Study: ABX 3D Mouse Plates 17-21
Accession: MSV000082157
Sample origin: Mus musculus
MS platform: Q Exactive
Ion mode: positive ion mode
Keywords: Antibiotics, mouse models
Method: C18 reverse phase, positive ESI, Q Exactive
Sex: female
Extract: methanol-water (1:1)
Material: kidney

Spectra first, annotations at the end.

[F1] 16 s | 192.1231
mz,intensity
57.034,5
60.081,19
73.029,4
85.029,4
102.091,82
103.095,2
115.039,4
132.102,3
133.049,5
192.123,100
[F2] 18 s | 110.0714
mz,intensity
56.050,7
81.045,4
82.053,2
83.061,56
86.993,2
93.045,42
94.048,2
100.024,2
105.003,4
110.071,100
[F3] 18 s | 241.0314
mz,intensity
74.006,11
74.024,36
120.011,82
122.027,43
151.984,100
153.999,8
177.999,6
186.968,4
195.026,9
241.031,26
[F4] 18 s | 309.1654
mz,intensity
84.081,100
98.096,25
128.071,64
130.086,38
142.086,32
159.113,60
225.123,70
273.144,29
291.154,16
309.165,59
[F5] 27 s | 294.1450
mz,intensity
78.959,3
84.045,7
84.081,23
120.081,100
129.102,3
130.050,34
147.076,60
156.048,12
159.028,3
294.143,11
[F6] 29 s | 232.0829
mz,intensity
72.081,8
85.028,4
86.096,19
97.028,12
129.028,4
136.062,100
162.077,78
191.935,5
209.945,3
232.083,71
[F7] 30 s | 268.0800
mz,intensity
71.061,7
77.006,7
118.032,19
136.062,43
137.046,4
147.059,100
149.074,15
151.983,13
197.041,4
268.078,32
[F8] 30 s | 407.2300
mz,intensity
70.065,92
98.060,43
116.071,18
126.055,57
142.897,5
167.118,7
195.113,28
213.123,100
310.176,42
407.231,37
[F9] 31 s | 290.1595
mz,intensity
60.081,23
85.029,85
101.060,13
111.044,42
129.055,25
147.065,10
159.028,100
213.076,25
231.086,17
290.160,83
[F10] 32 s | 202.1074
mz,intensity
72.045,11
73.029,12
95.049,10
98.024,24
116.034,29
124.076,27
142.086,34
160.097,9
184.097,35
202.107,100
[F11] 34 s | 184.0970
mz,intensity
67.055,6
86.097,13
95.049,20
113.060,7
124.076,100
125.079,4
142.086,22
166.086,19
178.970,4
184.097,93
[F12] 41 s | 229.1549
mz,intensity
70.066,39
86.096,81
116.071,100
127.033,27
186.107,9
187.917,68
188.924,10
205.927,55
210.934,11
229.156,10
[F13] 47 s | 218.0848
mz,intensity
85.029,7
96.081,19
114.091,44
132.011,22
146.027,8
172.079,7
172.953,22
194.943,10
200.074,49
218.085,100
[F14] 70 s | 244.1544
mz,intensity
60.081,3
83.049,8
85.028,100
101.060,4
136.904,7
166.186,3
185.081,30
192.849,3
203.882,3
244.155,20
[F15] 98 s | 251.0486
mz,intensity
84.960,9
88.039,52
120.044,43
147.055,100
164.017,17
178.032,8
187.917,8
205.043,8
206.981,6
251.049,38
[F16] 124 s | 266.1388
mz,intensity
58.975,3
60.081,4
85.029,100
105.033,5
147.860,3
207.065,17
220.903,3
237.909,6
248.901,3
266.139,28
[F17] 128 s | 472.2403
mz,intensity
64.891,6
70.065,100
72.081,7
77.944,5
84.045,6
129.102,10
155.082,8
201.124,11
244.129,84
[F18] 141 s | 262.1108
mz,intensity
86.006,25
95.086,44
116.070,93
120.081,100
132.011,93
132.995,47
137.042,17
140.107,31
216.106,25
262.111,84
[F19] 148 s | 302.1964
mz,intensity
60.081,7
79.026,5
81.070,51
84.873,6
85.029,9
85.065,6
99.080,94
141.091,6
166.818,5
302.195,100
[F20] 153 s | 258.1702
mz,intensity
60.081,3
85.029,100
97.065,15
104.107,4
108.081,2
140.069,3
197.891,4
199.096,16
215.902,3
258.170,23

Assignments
F1 (192.1231): The ion is C8H18NO4+.
Chance of each structure for C8H18NO4 [M]+: C[N+](C)(C)CC(O)C(O)C(O)C=O (in silico), p=0.10; C[N+](C)(C)CC1OC(O)C(O)C1O (in silico), p=0.05; not listed, p=0.85
Annotated peaks: 57.034 = C3H5O+; 60.081 = C3H10N+; 73.029 = C3H5O2+; 85.029 = C4H5O2+; 102.091 = C5H12NO+ loss of C3H6O3; 115.039 = C5H7O3+ loss of C3H11NO; 133.049 = C5H9O4+ loss of C3H9N; 192.123 = C8H18NO4+ precursor
F2 (110.0714): The ion is C5H8N3+. Confidence 1.00.
Annotated peaks: 56.050 = C3H6N+ loss of C2H2N2; 81.045 = C4H5N2+ loss of CH3N; 83.061 = C4H7N2+ loss of HCN; 93.045 = C5H5N2+ loss of NH3; 110.071 = C5H8N3+ precursor
F3 (241.0314): Neutral formula C6H12N2O4S2 ([M+H]+); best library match Cystine, SMILES NC(CSSCC(N)C(=O)O)C(=O)O. (Organic acids and derivatives > Carboxylic acids and derivatives).
Annotated peaks: 74.006 = C2H4NS+; 74.024 = C2H4NO2+; 120.011 = C3H6NO2S+; 122.027 = C3H8NO2S+; 151.984 = C3H6NO2S2+ loss of C3H7NO2; 153.999 = C3H8NO2S2+ loss of C3H5NO2; 177.999 = C5H8NO2S2+ loss of CH5NO2; 195.026 = C5H11N2O2S2+ loss of CH2O2; 241.031 = C6H13N2O4S2+ precursor
F4 (309.1654): Formula C12H24N2O7, ion [M+H]+. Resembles fructosyl-lysine (NC(CCCCNCC(=O)C(O)C(O)C(O)CO)C(=O)O) but not peak for peak; possibly an isomer. (Carboxylic acids and derivatives).
Annotated peaks: 84.081 = C5H10N+; 98.096 = C6H12N+; 128.071 = C6H10NO2+; 130.086 = C6H12NO2+; 159.113 = C7H15N2O2+; 225.123 = C11H17N2O3+ loss of CH8O4; 273.144 = C12H21N2O5+ loss of 2 H2O; 291.154 = C12H23N2O6+ loss of H2O; 309.165 = C12H25N2O7+ precursor
F5 (294.1450): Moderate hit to Phe-Gln, NC(=O)CCC(NC(=O)C(N)Cc1ccccc1)C(=O)O; C14H19N3O4 as [M+H]+. The formula is firmer than the structure. Belongs to Carboxylic acids and derivatives.
Annotated peaks: 84.045 = C4H6NO+; 84.081 = C5H10N+; 120.081 = C8H10N+; 129.102 = C6H13N2O+; 130.050 = C5H8NO3+; 147.076 = C5H11N2O3+; 294.143 = C14H20N3O4+ precursor
F6 (232.0829): The ion is C10H10N5O2+. Class: Imidazopyrimidines. Confidence 0.98.
Annotated peaks: 85.028 = C4H5O2+; 97.028 = C5H5O2+; 136.062 = C5H6N5+ loss of C5H4O2; 162.077 = C7H8N5+ loss of C3H2O2; 232.083 = C10H10N5O2+ precursor
F7 (268.0800): Ion C8H18N3O3S2+, likely [M+H]+ of C8H17N3O3S2; structure open. Class: Carboxylic acids and derivatives.
Chance of each structure for C8H17N3O3S2 [M+H]+: NCCC(=O)NCCSSCC(N)C(=O)O (in silico), p=0.21; not listed, p=0.79
Annotated peaks: 71.061 = C3H7N2+; 77.006 = C2H5OS+; 118.032 = C4H8NOS+; 137.046 = C5H13S2+; 147.059 = C5H11N2OS+; 149.074 = C5H13N2OS+; 151.983 = C3H6NO2S2+; 268.078 = C8H18N3O3S2+ precursor
F8 (407.2300): Ion C20H31N4O5+, likely [M+H]+ of C20H30N4O5; structure open. Confidence 0.97.
Chance of each structure for C20H30N4O5 [M+H]+: O=C(O)C1CCCN1C(=O)C1CCCN1C(=O)C1CCCN1C(=O)C1CCCN1 (in silico), p=0.22; O=C(OC(=O)C1CCCN1C(=O)C1CCCN1)C1CCCN1C(=O)C1CCCN1, p=0.04; not listed, p=0.74
Annotated peaks: 70.065 = C4H8N+; 98.060 = C5H8NO+; 116.071 = C5H10NO2+; 126.055 = C6H8NO2+; 167.118 = C9H15N2O+; 195.113 = C10H15N2O2+; 213.123 = C10H17N2O3+; 310.176 = C15H24N3O4+ loss of C5H7NO; 407.231 = C20H31N4O5+ precursor
F9 (290.1595): Level 3: CAR 6:1;O2 | C13H23NO6 | [M+H]+. Only the carbons, unsaturation and extra oxygens of the chain are known.
Annotated peaks: 60.081 = C3H10N+; 85.029 = C4H5O2+; 101.060 = C5H9O2+; 111.044 = C6H7O2+; 129.055 = C6H9O3+; 147.065 = C6H11O4+; 159.028 = C6H7O5+; 213.076 = C10H13O5+ loss of C3H11NO; 231.086 = C10H15O6+ loss of C3H9N; 290.160 = C13H24NO6+ precursor
F10 (202.1074): The ion is C9H16NO4+. Class: Organooxygen compounds. Confidence 1.00.
Annotated peaks: 72.045 = C3H6NO+; 73.029 = C3H5O2+; 95.049 = C6H7O+; 98.024 = C4H4NO2+; 116.034 = C4H6NO3+ loss of C5H10O; 124.076 = C7H10NO+ loss of C2H6O3; 142.086 = C7H12NO2+ loss of C2H4O2; 160.097 = C7H14NO3+ loss of C2H2O; 184.097 = C9H14NO3+ loss of H2O; 202.107 = C9H16NO4+ precursor
F11 (184.0970): The ion is C9H14NO3+.
Annotated peaks: 67.055 = C5H7+; 86.097 = C5H12N+ loss of C4H2O3; 95.049 = C6H7O+ loss of C3H7NO2; 113.060 = C6H9O2+ loss of C3H5NO; 124.076 = C7H10NO+ loss of C2H4O2; 142.086 = C7H12NO2+ loss of C2H2O; 166.086 = C9H12NO2+ loss of H2O; 184.097 = C9H14NO3+ precursor
F12 (229.1549): Ion C11H21N2O3+, likely [M+H]+ of C11H20N2O3; structure open. Class: Carboxylic acids and derivatives. Confidence 0.92.
Chance of each structure for C11H20N2O3 [M+H]+: Leucylproline, CC(C)CC(N)C(=O)N1CCCC1C(=O)O, p=0.33; H-Ile-Pro-OH, CCC(C)C(N)C(=O)N1CCCC1C(=O)O, p=0.15; not listed, p=0.52
Annotated peaks: 70.066 = C4H8N+; 86.096 = C5H12N+; 116.071 = C5H10NO2+; 229.156 = C11H21N2O3+ precursor
F13 (218.0848): Ion C9H16NO3S+, likely [M+H]+ of C9H15NO3S; structure open. Class: Carboxylic acids and derivatives.
Annotated peaks: 85.029 = C4H5O2+; 96.081 = C6H10N+; 114.091 = C6H12NO+; 132.011 = C4H6NO2S+ loss of C5H10O; 146.027 = C5H8NO2S+ loss of C4H8O; 172.079 = C8H14NOS+ loss of CH2O2; 200.074 = C9H14NO2S+ loss of H2O; 218.085 = C9H16NO3S+ precursor
F14 (244.1544): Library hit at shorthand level: CAR 5:1 | C12H22NO4 | [M]+. Class: acylcarnitine.
Annotated peaks: 60.081 = C3H10N+; 83.049 = C5H7O+; 85.028 = C4H5O2+; 101.060 = C5H9O2+; 185.081 = C9H13O4+ loss of C3H9N; 244.155 = C12H22NO4+ precursor
F15 (251.0486): Ion C11H11N2O3S+, likely [M+H]+ of C11H10N2O3S; structure open.
Chance of each structure for C11H10N2O3S [M+H]+: O=C(O)C1CSC2(N1)C(=O)Nc1ccccc12, p=0.26; O=C(O)C1CSC2Nc3ccccc3C(=O)N21 (in silico), p=0.09; not listed, p=0.65
Annotated peaks: 88.039 = C3H6NO2+; 120.044 = C7H6NO+; 147.055 = C8H7N2O+; 164.017 = C8H6NOS+ loss of C3H5NO2; 178.032 = C9H8NOS+ loss of C2H3NO2; 205.043 = C10H9N2OS+ loss of CH2O2; 251.049 = C11H11N2O3S+ precursor
F16 (266.1388): The ion is C14H20NO4+.
Annotated peaks: 85.029 = C4H5O2+; 105.033 = C7H5O+; 207.065 = C11H11O4+ loss of C3H9N; 266.139 = C14H20NO4+ precursor
F17 (472.2403): The ion is C20H34N5O8+. Class: Polypeptides. Confidence 0.95.
Annotated peaks: 70.065 = C4H8N+; 72.081 = C4H10N+; 84.045 = C4H6NO+; 129.102 = C6H13N2O+; 155.082 = C7H11N2O2+; 201.124 = C9H17N2O3+; 244.129 = C10H18N3O4+
F18 (262.1108): Ion C11H20NO4S+, likely [M+H]+ of C11H19NO4S; structure open. Class: Carboxylic acids and derivatives.
Chance of each structure for C11H19NO4S [M+H]+: O=C(O)CCCCCCC1NC(C(=O)O)CS1 (in silico), p=0.15; not listed, p=0.85
Annotated peaks: 86.006 = C3H4NS+; 95.086 = C7H11+; 116.070 = C5H10NO2+; 120.081 = C8H10N+; 132.011 = C4H6NO2S+; 132.995 = C4H5O3S+; 137.042 = C8H9S+; 140.107 = C8H14NO+; 216.106 = C10H18NO2S+ loss of CH2O2; 262.111 = C11H20NO4S+ precursor
F19 (302.1964): The ion is C15H28NO5+.
Annotated peaks: 60.081 = C3H10N+; 81.070 = C6H9+; 85.029 = C4H5O2+; 85.065 = C5H9O+; 99.080 = C6H11O+; 141.091 = C8H13O2+; 302.195 = C15H28NO5+ precursor
F20 (258.1702): Lipid: CAR 6:1 (C13H23NO4, [M+H]+).
Annotated peaks: 85.029 = C4H5O2+; 97.065 = C6H9O+; 199.096 = C10H15O4+ loss of C3H9N; 258.170 = C13H24NO4+ precursor
